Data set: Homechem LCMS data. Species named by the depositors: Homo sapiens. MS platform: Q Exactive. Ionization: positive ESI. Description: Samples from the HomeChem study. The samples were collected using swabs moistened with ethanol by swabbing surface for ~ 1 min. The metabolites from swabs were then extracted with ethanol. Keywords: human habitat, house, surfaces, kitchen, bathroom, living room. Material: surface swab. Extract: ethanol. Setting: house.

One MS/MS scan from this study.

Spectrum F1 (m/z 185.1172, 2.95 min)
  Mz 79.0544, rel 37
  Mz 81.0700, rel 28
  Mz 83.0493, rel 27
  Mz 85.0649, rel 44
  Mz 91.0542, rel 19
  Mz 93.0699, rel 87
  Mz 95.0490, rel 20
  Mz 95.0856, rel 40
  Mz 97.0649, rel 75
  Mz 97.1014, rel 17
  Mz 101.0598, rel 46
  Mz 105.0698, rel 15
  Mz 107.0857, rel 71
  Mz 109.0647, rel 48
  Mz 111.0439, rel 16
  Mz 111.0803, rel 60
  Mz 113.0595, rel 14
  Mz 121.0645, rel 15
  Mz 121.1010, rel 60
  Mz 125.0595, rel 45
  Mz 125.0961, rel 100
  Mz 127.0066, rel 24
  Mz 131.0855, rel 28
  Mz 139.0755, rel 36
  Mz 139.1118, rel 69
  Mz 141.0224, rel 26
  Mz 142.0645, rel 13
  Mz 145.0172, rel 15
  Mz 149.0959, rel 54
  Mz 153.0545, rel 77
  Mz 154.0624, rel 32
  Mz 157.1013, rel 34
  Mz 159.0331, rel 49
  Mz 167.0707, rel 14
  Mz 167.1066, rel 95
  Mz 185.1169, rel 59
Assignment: Ion C10H17O3+, likely [M+H]+ of C10H16O3; structure open. (p = 0.78).
Peak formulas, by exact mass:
- m/z 79.0544 C6H7+
- m/z 81.0700 C6H9+
- m/z 83.0493 C5H7O+
- m/z 85.0649 C5H9O+
- m/z 91.0542 C7H7+ (C3H10O3 lost)
- m/z 93.0699 C7H9+ (C3H8O3 lost)
- m/z 95.0490 C6H7O+ (C4H10O2 lost)
- m/z 95.0856 C7H11+ (C3H6O3 lost)
- m/z 97.0649 C6H9O+ (C4H8O2 lost)
- m/z 97.1014 C7H13+ (C3H4O3 lost)
- m/z 101.0598 C5H9O2+ (C5H8O lost)
- m/z 105.0698 C8H9+ (C2H8O3 lost)
- m/z 107.0857 C8H11+ (C2H6O3 lost)
- m/z 109.0647 C7H9O+ (C3H8O2 lost)
- m/z 111.0439 C6H7O2+ (C4H10O lost)
- m/z 111.0803 C7H11O+ (C3H6O2 lost)
- m/z 113.0595 C6H9O2+ (C4H8O lost)
- m/z 121.0645 C8H9O+ (C2H8O2 lost)
- m/z 125.0595 C7H9O2+ (C3H8O lost)
- m/z 131.0855 C10H11+ (3 H2O lost)
- m/z 139.0755 C8H11O2+ (C2H6O lost)
- m/z 139.1118 C9H15O+ (CH2O2 lost)
- m/z 149.0959 C10H13O+ (2 H2O lost)
- m/z 167.1066 C10H15O2+ (H2O lost)
- m/z 185.1169 C10H17O3+ (precursor)
